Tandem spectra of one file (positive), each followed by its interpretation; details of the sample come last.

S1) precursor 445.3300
mz[57.0701]=18(C4H9+) mz[69.0699]=98(C5H9+) mz[81.0334]=13(C5H5O+) mz[81.0698]=10(C6H9+) mz[83.0854]=30(C6H11+) mz[93.0697]=6(C7H9+) mz[95.0853]=10(C7H11+) mz[107.0853]=10(C8H11+) mz[109.1010]=7(C8H13+) mz[121.1010]=6
mz[125.1323]=20(C9H17+) mz[133.1009]=9 mz[135.1167]=6(C10H15+) mz[136.0755]=6 mz[145.1010]=7(C11H13+) mz[147.1165]=7(C11H15+) mz[149.1321]=9(C11H17+) mz[182.0809]=6 mz[189.0907]=12(C12H13O2+) mz[283.1687]=12
mz[285.1842]=13(C19H25O2+) mz[381.3143]=11(C27H41O+) mz[385.3094]=12(C26H41O2+) mz[409.3101]=35(C28H41O2+) mz[410.3130]=8 mz[427.3199]=100(C28H43O3+) mz[428.3233]=19 mz[445.3319]=33(C28H45O4+ (precursor))
Assignment: The ion is C28H45O4+. It comes off at 463 s.

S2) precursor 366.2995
mz[62.0602]=10(C2H8NO+) mz[87.0439]=6(C4H7O2+) mz[104.0704]=9(C4H10NO2+) mz[306.2784]=100(C20H36NO+) mz[307.2821]=13 mz[324.2888]=7(C20H38NO2+)
Assignment: Likely formula C22H39NO3 ([M+H]+, ion C22H40NO3+). It comes off at 468 s.
Chance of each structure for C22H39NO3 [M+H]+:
CCCCCC=CCC=CCCCCCCCC(=O)NCCOC(C)=O (in silico): 0.22
not listed: 0.78

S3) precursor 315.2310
mz[55.0544]=7(C4H7+) mz[57.0700]=21(C4H9+) mz[69.0698]=100(C5H9+) mz[71.0854]=7(C5H11+) mz[81.0697]=15(C6H9+) mz[83.0853]=32(C6H11+) mz[93.0697]=28(C7H9+) mz[95.0853]=22(C7H11+) mz[105.0698]=6(C8H9+) mz[107.0853]=27(C8H11+)
mz[109.1010]=10(C8H13+) mz[119.0854]=6(C9H11+) mz[121.1009]=19 mz[123.1166]=7(C9H15+) mz[125.1322]=11(C9H17+) mz[131.0852]=7(C10H11+) mz[133.1008]=6 mz[135.1165]=13(C10H15+) mz[145.1009]=10(C11H13+) mz[147.1165]=12(C11H15+)
mz[149.1321]=68(C11H17+) mz[163.1478]=10(C12H19+) mz[173.0956]=8(C12H13O+) mz[191.1063]=17(C12H15O2+) mz[199.1478]=8(C15H19+) mz[219.2101]=10(C16H27+) mz[245.1529]=10(C16H21O2+) mz[315.2308]=72(C21H31O2+ (precursor))
Assignment: The ion is C21H31O2+. It comes off at 457 s.

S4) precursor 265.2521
mz[55.0544]=12(C4H7+) mz[57.0701]=12(C4H9+) mz[67.0542]=12(C5H7+) mz[69.0698]=35(C5H9+) mz[71.0854]=8(C5H11+) mz[81.0697]=29(C6H9+) mz[83.0853]=38(C6H11+) mz[85.1010]=5(C6H13+) mz[93.0697]=8(C7H9+) mz[95.0853]=32(C7H11+)
mz[97.0646]=6(C6H9O+) mz[97.1010]=35(C7H13+) mz[107.0853]=9(C8H11+) mz[109.1010]=20(C8H13+) mz[111.0802]=6(C7H11O+) mz[111.1166]=16(C8H15+) mz[121.1009]=20 mz[123.1165]=9(C9H15+) mz[125.0958]=4(C8H13O+) mz[135.1165]=21(C10H15+)
mz[137.1323]=6(C10H17+) mz[149.1322]=14(C11H17+) mz[151.1477]=5(C11H19+) mz[163.1477]=7(C12H19+) mz[165.1634]=5(C12H21+) mz[177.1633]=4(C13H21+) mz[247.2415]=32(C18H31+) mz[265.2520]=100(C18H33O+ (precursor))
Assignment: The ion is C18H33O+. Possibly formed in the source. It comes off at 478 s.

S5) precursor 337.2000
mz[55.0545]=16(C4H7+) mz[57.0337]=12(C3H5O+) mz[57.0701]=13(C4H9+) mz[67.0542]=19(C5H7+) mz[69.0334]=12(C4H5O+) mz[69.0698]=20(C5H9+) mz[71.0491]=7(C4H7O+) mz[79.0541]=15(C6H7+) mz[81.0697]=40(C6H9+) mz[83.0490]=7(C5H7O+)
mz[83.0853]=13(C6H11+) mz[85.0282]=8(C4H5O2+) mz[85.0646]=24(C5H9O+) mz[91.0540]=7(C7H7+) mz[93.0697]=18(C7H9+) mz[95.0853]=24(C7H11+) mz[99.0803]=7(C6H11O+) mz[107.0854]=11(C8H11+) mz[109.0646]=18(C7H9O+) mz[109.1010]=9(C8H13+)
mz[111.0802]=33(C7H11O+) mz[127.0751]=14(C7H11O2+) mz[133.1009]=30 mz[149.0958]=100(C10H13O+) mz[153.0907]=24(C9H13O2+) mz[171.1012]=27(C9H15O3+) mz[189.1117]=9(C9H17O4+) mz[337.1976]=22(C19H29O5+ (precursor))
Assignment: Likely formula C19H28O5 ([M+H]+, ion C19H29O5+). It comes off at 457 s.

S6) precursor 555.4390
mz[55.0544]=6(C4H7+) mz[67.0542]=10(C5H7+) mz[69.0698]=10(C5H9+) mz[81.0697]=14(C6H9+) mz[83.0854]=7(C6H11+) mz[93.0697]=8(C7H9+) mz[95.0853]=13(C7H11+) mz[97.1010]=6(C7H13+) mz[105.0697]=6(C8H9+) mz[107.0853]=6(C8H11+)
mz[109.1010]=8(C8H13+) mz[117.0696]=5(C9H9+) mz[119.0853]=7(C9H11+) mz[121.1010]=6 mz[123.1166]=5(C9H15+) mz[131.0853]=10(C10H11+) mz[135.1166]=5(C10H15+) mz[145.1009]=9(C11H13+) mz[147.1165]=5(C11H15+) mz[159.1163]=5(C12H15+)
mz[161.1321]=5(C12H17+) mz[173.1321]=8(C13H17+) mz[187.1478]=9(C14H19+) mz[199.1478]=5(C15H19+) mz[201.1633]=7(C15H21+) mz[519.4190]=7(C36H55O2+) mz[537.4287]=9(C36H57O3+) mz[555.4391]=100(C36H59O4+ (precursor))
Assignment: The ion is C36H59O4+. It comes off at 460 s.

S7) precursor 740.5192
mz[55.0545]=4(C4H7+) mz[67.0542]=16(C5H7+) mz[69.0698]=8(C5H9+) mz[81.0697]=22(C6H9+) mz[83.0853]=7(C6H11+) mz[93.0697]=6(C7H9+) mz[95.0853]=18(C7H11+) mz[107.0853]=5(C8H11+) mz[109.1010]=9(C8H13+) mz[121.1009]=4
mz[123.1166]=6(C9H15+) mz[306.2784]=100(C20H36NO+) mz[307.2820]=12 mz[337.2728]=32(C21H37O3+) mz[599.5018]=34(C39H67O4+) mz[600.5056]=9
Assignment: Fragments are those of a phosphatidylethanolamine. Mass fits PE 36:4, C41H74NO8P, as [M+H]+. It comes off at 481 s.

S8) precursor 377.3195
mz[55.0544]=5(C4H7+) mz[57.0701]=21(C4H9+) mz[67.0543]=5(C5H7+) mz[69.0698]=97(C5H9+) mz[81.0697]=18(C6H9+) mz[83.0854]=29(C6H11+) mz[95.0853]=8(C7H11+) mz[107.0853]=6(C8H11+) mz[109.1010]=7(C8H13+) mz[121.1010]=5
mz[123.1166]=6(C9H15+) mz[125.1322]=12(C9H17+) mz[149.1322]=4(C11H17+) mz[155.0852]=5(C12H11+) mz[157.1009]=33(C12H13+) mz[159.1165]=25(C12H15+) mz[171.1164]=8(C13H15+) mz[183.1164]=9(C14H15+) mz[185.1322]=4(C14H17+) mz[197.1321]=7(C15H17+)
mz[199.1477]=5(C15H19+) mz[211.1476]=7(C16H19+) mz[225.1633]=4(C17H21+) mz[251.1789]=18(C19H23+) mz[252.1861]=10(C19H24+•) mz[253.1943]=13(C19H25+) mz[293.2257]=10(C22H29+) mz[377.3192]=100(C28H41+ (precursor))
Assignment: The ion is C28H41+. It comes off at 464 s.

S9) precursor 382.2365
mz[62.0601]=9(C2H8NO+) mz[74.0599]=4(C3H8NO+) mz[81.0697]=11(C6H9+) mz[98.0235]=9(C4H4NO2+) mz[145.1009]=4(C11H13+) mz[197.1322]=5(C15H17+) mz[199.1478]=9(C15H19+) mz[211.1476]=5(C16H19+) mz[213.1631]=5(C16H21+) mz[227.1428]=5(C16H19O+)
mz[239.1788]=15(C18H23+) mz[240.1870]=4(C18H24+•) mz[241.1943]=4(C18H25+) mz[258.1483]=6(C16H20NO2+) mz[270.1484]=9(C17H20NO2+) mz[279.1731]=6(C20H23O+) mz[281.1897]=7(C20H25O+) mz[282.1482]=4(C18H20NO2+) mz[283.2621]=7 mz[288.1588]=5(C17H22NO3+)
mz[296.1639]=10(C19H22NO2+) mz[300.2890]=5 mz[302.1741]=12(C18H24NO3+) mz[307.1685]=6(C21H23O2+) mz[314.1743]=22(C19H24NO3+) mz[338.2107]=16(C22H28NO2+) mz[340.1901]=9(C21H26NO3+) mz[382.2366]=100(C24H32NO3+ (precursor))
Assignment: The ion is C24H32NO3+. It comes off at 456 s.
Chance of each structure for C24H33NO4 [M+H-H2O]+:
Altersetin, CC=CC=CC1C=CC2CC(C)CCC2C1(C)C(O)=C1C(=O)NC(C(C)O)C1=O: 0.30
not listed: 0.70

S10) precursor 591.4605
mz[55.0545]=19(C4H7+) mz[67.0542]=59(C5H7+) mz[69.0698]=31(C5H9+) mz[71.0854]=22(C5H11+) mz[79.0541]=23(C6H7+) mz[81.0698]=82(C6H9+) mz[83.0854]=32(C6H11+) mz[91.0540]=19(C7H7+) mz[93.0697]=42(C7H9+) mz[95.0854]=71(C7H11+)
mz[97.1010]=29(C7H13+) mz[99.0803]=21(C6H11O+) mz[105.0697]=24(C8H9+) mz[107.0853]=39(C8H11+) mz[109.1010]=46(C8H13+) mz[119.0853]=26(C9H11+) mz[121.1010]=36 mz[123.1166]=22(C9H15+) mz[125.0959]=32(C8H13O+) mz[133.1009]=28
mz[135.1166]=32(C10H15+) mz[147.1165]=27(C11H15+) mz[149.1323]=24(C11H17+) mz[151.1116]=18(C10H15O+) mz[161.1321]=26(C12H17+) mz[189.1119]=24(C9H17O4+) mz[277.2157]=100(C18H29O2+) mz[295.2259]=30(C18H31O3+)
Assignment: The ion is C36H63O6+. It comes off at 454 s.

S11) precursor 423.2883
mz[55.0545]=11(C4H7+) mz[57.0701]=19(C4H9+) mz[69.0699]=100(C5H9+) mz[71.0855]=12(C5H11+) mz[81.0698]=23(C6H9+) mz[83.0854]=38(C6H11+) mz[93.0697]=11(C7H9+) mz[95.0854]=23(C7H11+) mz[97.1011]=12(C7H13+) mz[107.0854]=15(C8H11+)
mz[109.1011]=15(C8H13+) mz[121.1009]=11 mz[123.1167]=20(C9H15+) mz[125.1323]=12(C9H17+) mz[137.0596]=13(C8H9O2+) mz[189.0906]=22(C12H13O2+) mz[227.1061]=9(C15H15O2+) mz[229.1219]=35(C15H17O2+) mz[241.1216]=11(C16H17O2+) mz[253.1218]=10(C17H17O2+)
mz[257.1163]=11(C16H17O3+) mz[279.1367]=12(C19H19O2+) mz[281.1525]=19(C19H21O2+) mz[299.1636]=18(C19H23O3+) mz[335.1999]=9(C23H27O2+) mz[405.2774]=35(C28H37O2+) mz[406.2793]=9 mz[423.2874]=94(C28H39O3+ (precursor))
Assignment: The ion is C28H39O3+. It comes off at 468 s.

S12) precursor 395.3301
mz[55.0545]=4(C4H7+) mz[57.0701]=19(C4H9+) mz[69.0698]=100(C5H9+) mz[81.0698]=7(C6H9+) mz[83.0854]=31(C6H11+) mz[95.0853]=5(C7H11+) mz[109.1010]=5(C8H13+) mz[125.1323]=16(C9H17+) mz[199.1478]=7(C15H19+) mz[211.1477]=8(C16H19+)
mz[213.1633]=6(C16H21+) mz[251.1789]=12(C19H23+) mz[253.1945]=7(C19H25+) mz[269.1896]=6(C19H25O+) mz[293.2257]=6(C22H29+) mz[311.2362]=7(C22H31O+) mz[377.3197]=11(C28H41+) mz[395.3300]=22(C28H43O+ (precursor))
Assignment: The ion is C28H43O+. Likely class: Steroids and steroid derivatives. It comes off at 464 s.

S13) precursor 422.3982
mz[69.0699]=5(C5H9+) mz[84.0807]=5(C5H10N+) mz[102.0912]=23(C5H12NO+) mz[283.2626]=30(C18H35O2+) mz[340.3202]=100(C21H42NO2+) mz[341.3236]=15 mz[422.3981]=13(C27H52NO2+ (precursor))
Assignment: The ion is C27H52NO2+. It comes off at 473 s.

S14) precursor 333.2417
mz[57.0701]=27(C4H9+) mz[69.0699]=100(C5H9+) mz[71.0855]=12(C5H11+) mz[81.0698]=19(C6H9+) mz[83.0854]=39(C6H11+) mz[93.0698]=29(C7H9+) mz[95.0854]=31(C7H11+) mz[107.0854]=34(C8H11+) mz[109.1011]=12(C8H13+) mz[121.1010]=23
mz[123.1166]=10(C9H15+) mz[125.1323]=23(C9H17+) mz[135.1167]=17(C10H15+) mz[145.1010]=12(C11H13+) mz[147.1166]=17(C11H15+) mz[149.1323]=100(C11H17+) mz[163.1478]=28(C12H19+) mz[164.1513]=10 mz[173.0958]=10(C12H13O+) mz[188.0551]=15
mz[191.1064]=41(C12H15O2+) mz[199.1481]=9(C15H19+) mz[219.2103]=26(C16H27+) mz[227.1426]=10 mz[231.1378]=10(C15H19O2+) mz[245.1531]=20(C16H21O2+) mz[315.2310]=90(C21H31O2+) mz[316.2343]=14
Assignment: The ion is C21H33O3+. Likely class: Prenol lipids. It comes off at 476 s.

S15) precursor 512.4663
mz[59.0493]=5(C3H7O+) mz[62.0602]=8(C2H8NO+) mz[73.0283]=27(C3H5O2+) mz[81.0697]=5(C6H9+) mz[84.0806]=4(C5H10N+) mz[85.0646]=6(C5H9O+) mz[102.0912]=19(C5H12NO+) mz[103.0752]=4(C5H11O2+) mz[123.1165]=7(C9H15+) mz[129.0907]=6(C7H13O2+)
mz[311.2936]=38(C20H39O2+) mz[312.2968]=4 mz[328.3199]=6(C20H42NO2+) mz[368.3512]=76(C23H46NO2+) mz[369.3546]=9 mz[512.4661]=100(C31H62NO4+ (precursor))
Assignment: The ion is C31H62NO4+. It comes off at 480 s.

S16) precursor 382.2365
mz[69.0698]=7(C5H9+) mz[81.0697]=12(C6H9+) mz[95.0853]=5(C7H11+) mz[98.0234]=8(C4H4NO2+) mz[105.0697]=4(C8H9+) mz[145.1008]=6(C11H13+) mz[178.0858]=7(C10H12NO2+) mz[197.1321]=4(C15H17+) mz[199.1478]=9(C15H19+) mz[211.1476]=5(C16H19+)
mz[213.1625]=4(C16H21+) mz[227.1432]=5(C16H19O+) mz[239.1789]=15(C18H23+) mz[240.1862]=4(C18H24+•) mz[241.1941]=4(C18H25+) mz[249.0658]=4 mz[258.1482]=6(C16H20NO2+) mz[270.1483]=8(C17H20NO2+) mz[279.1740]=5(C20H23O+) mz[281.1898]=7(C20H25O+)
mz[288.1589]=5(C17H22NO3+) mz[296.1636]=9(C19H22NO2+) mz[302.1746]=11(C18H24NO3+) mz[314.1743]=18(C19H24NO3+) mz[338.2105]=16(C22H28NO2+) mz[340.1896]=9(C21H26NO3+) mz[351.1122]=4 mz[382.2367]=100(C24H32NO3+ (precursor))
Assignment: The ion is C24H32NO3+. It comes off at 481 s.

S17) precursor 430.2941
mz[119.0854]=4(C9H11+) mz[161.1322]=10(C12H17+) mz[163.1477]=6(C12H19+) mz[170.1172]=29(C9H16NO2+ from *c1c(O)c(C(C)CC)n(C)c1O) mz[182.1173]=26(C10H16NO2+) mz[196.0964]=7(C10H14NO3+ from *C(=O)c1c(O)c(C(C)CC)n(C)c1O) mz[196.1329]=6(C11H18NO2+) mz[213.1632]=5(C16H21+) mz[214.1070]=100(C10H16NO4+) mz[215.1104]=6
mz[217.1945]=4(C16H25+) mz[225.1634]=6(C17H21+) mz[231.1739]=4(C16H23O+) mz[243.1739]=4(C17H23O+) mz[261.1849]=4(C17H25O2+ from *C(=O)C1C2C(C)CC(C)CC2C=CC1C1(C)OC1C) mz[316.2263]=7(C20H30NO2+) mz[340.2263]=12(C22H30NO2+) mz[358.2368]=12(C22H32NO3+ from *C1C=CC2CC(C)CC(C)C2C1C(=O)c1c(O)c(C(C)CC)n(C)c1O) mz[384.2896]=5(C25H38NO2+) mz[388.2838]=5(C24H38NO3+)
mz[394.2731]=19(C26H36NO2+) mz[412.2835]=86(C26H38NO3+) mz[413.2869]=16 mz[430.2940]=14(C26H40NO4+ (precursor))
Assignment: C26H39NO4, [M+H]+, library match (level 2). SMILES CCC(C)c1c(O)c(C(=O)C2C3C(C)CC(C)CC3C=CC2C2(C)OC2C)c(O)n1C. It comes off at 477 s.

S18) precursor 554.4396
mz[81.0698]=14(C6H9+) mz[84.0807]=6(C5H10N+) mz[95.0854]=4(C7H11+) mz[102.0912]=28(C5H12NO+) mz[115.0388]=7(C5H7O3+) mz[123.1166]=33(C9H15+) mz[184.1693]=19(C11H22NO+) mz[283.2626]=41(C18H35O2+) mz[340.3202]=100(C21H42NO2+) mz[341.3236]=11
mz[366.3359]=4(C23H44NO2+) mz[554.4396]=50(C32H60NO6+ (precursor))
Assignment: The ion is C32H60NO6+. It comes off at 477 s.

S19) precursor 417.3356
mz[57.0701]=14(C4H9+) mz[67.0543]=30(C5H7+) mz[69.0699]=41(C5H9+) mz[71.0855]=29(C5H11+) mz[79.0542]=18(C6H7+) mz[81.0698]=47(C6H9+) mz[83.0854]=22(C6H11+) mz[93.0698]=38(C7H9+) mz[95.0854]=39(C7H11+) mz[99.0803]=27(C6H11O+)
mz[105.0697]=22(C8H9+) mz[107.0855]=32(C8H11+) mz[109.1010]=21(C8H13+) mz[119.0853]=19(C9H11+) mz[120.0442]=15 mz[121.1010]=35 mz[133.1010]=15 mz[134.0962]=30 mz[135.1167]=37(C10H15+) mz[143.0809]=20
mz[149.1321]=16(C11H17+) mz[151.1116]=13(C10H15O+) mz[161.1322]=21(C12H17+) mz[179.1427]=100(C12H19O+) mz[200.0914]=44 mz[277.2155]=41(C18H29O2+) mz[398.2684]=39 mz[399.2747]=20
Assignment: The ion is C27H45O3+. It comes off at 471 s.
Chance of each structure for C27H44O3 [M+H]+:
Calcitriol, C=C1C(=CC=C2CCCC3(C)C2CCC3C(C)CCCC(C)(C)O)CC(O)CC1O: 0.14
not listed: 0.86

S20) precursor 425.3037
mz[57.0701]=17(C4H9+) mz[69.0698]=100(C5H9+) mz[81.0697]=17(C6H9+) mz[83.0854]=31(C6H11+) mz[93.0697]=12(C7H9+) mz[95.0853]=29(C7H11+) mz[107.0853]=16(C8H11+) mz[155.0852]=20(C12H11+) mz[173.0957]=11(C12H13O+) mz[183.1165]=27(C14H15+)
mz[195.1165]=13(C15H15+) mz[221.1320]=21(C17H17+) mz[223.1476]=12(C17H19+) mz[225.1271]=12(C16H17O+) mz[235.1477]=12(C18H19+) mz[237.1270]=12(C17H17O+) mz[239.1425]=11(C17H19O+) mz[245.1320]=40 mz[263.1426]=15 mz[264.1501]=11(C19H20O+•)
mz[265.1581]=22(C19H21O+) mz[277.1942]=54(C21H25+) mz[283.1685]=13(C19H23O2+) mz[319.2048]=35 mz[347.2724]=22(C26H35+) mz[389.2829]=39(C28H37O+) mz[407.2942]=18(C28H39O2+) mz[425.3061]=28(C28H41O3+ (precursor))
Assignment: The ion is C28H41O3+. It comes off at 457 s.

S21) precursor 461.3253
mz[55.0545]=6(C4H7+) mz[57.0701]=19(C4H9+) mz[67.0542]=6(C5H7+) mz[69.0699]=100(C5H9+) mz[81.0697]=11(C6H9+) mz[83.0854]=34(C6H11+) mz[93.0698]=6(C7H9+) mz[95.0853]=10(C7H11+) mz[107.0854]=8(C8H11+) mz[109.1009]=8(C8H13+)
mz[119.0854]=6(C9H11+) mz[121.1011]=6 mz[125.1323]=22(C9H17+) mz[127.0751]=8(C7H11O2+) mz[131.0854]=6(C10H11+) mz[133.1010]=14 mz[145.1006]=7(C11H13+) mz[147.1165]=6(C11H15+) mz[193.1221]=10(C12H17O2+) mz[255.1741]=6(C18H23O+)
mz[283.1689]=7 mz[301.1788]=12(C19H25O3+) mz[317.2464]=9(C21H33O2+) mz[401.3037]=7(C26H41O3+) mz[425.3045]=40(C28H41O3+) mz[426.3082]=7 mz[443.3158]=21(C28H43O4+) mz[461.3185]=14
Assignment: The ion is C28H45O5+. It comes off at 463 s.

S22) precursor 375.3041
mz[55.0545]=3(C4H7+) mz[57.0701]=8(C4H9+) mz[69.0698]=40(C5H9+) mz[71.0854]=2(C5H11+) mz[81.0698]=5(C6H9+) mz[83.0853]=11(C6H11+) mz[95.0854]=5(C7H11+) mz[107.0854]=3(C8H11+) mz[109.1008]=4(C8H13+) mz[123.1166]=2(C9H15+)
mz[143.0853]=10(C11H11+) mz[157.1009]=11(C12H13+) mz[171.1167]=3(C13H15+) mz[183.1165]=2(C14H15+) mz[189.0910]=7 mz[195.1165]=5(C15H15+) mz[197.1316]=3(C15H17+) mz[209.1322]=7(C16H17+) mz[211.1477]=3(C16H19+) mz[221.1324]=3(C17H17+)
mz[223.1475]=7(C17H19+) mz[234.1390]=2 mz[235.1473]=5(C18H19+) mz[249.1632]=26(C19H21+) mz[250.1704]=15(C19H22+•) mz[251.1786]=15(C19H23+) mz[291.2098]=2(C22H27+) mz[375.3036]=100(C28H39+ (precursor))
Assignment: The ion is C28H39+. It comes off at 453 s.

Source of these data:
Source: Alternaria
MS platform: Q Exactive
Method: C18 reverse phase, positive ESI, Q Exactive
Time: 3 weeks
Extract: ethyl acetate
Material: fungal culture extract
Dataset: Chemical and Genetic Fungal Diversity
Keywords: LCMS, ALTERNARIA
Repository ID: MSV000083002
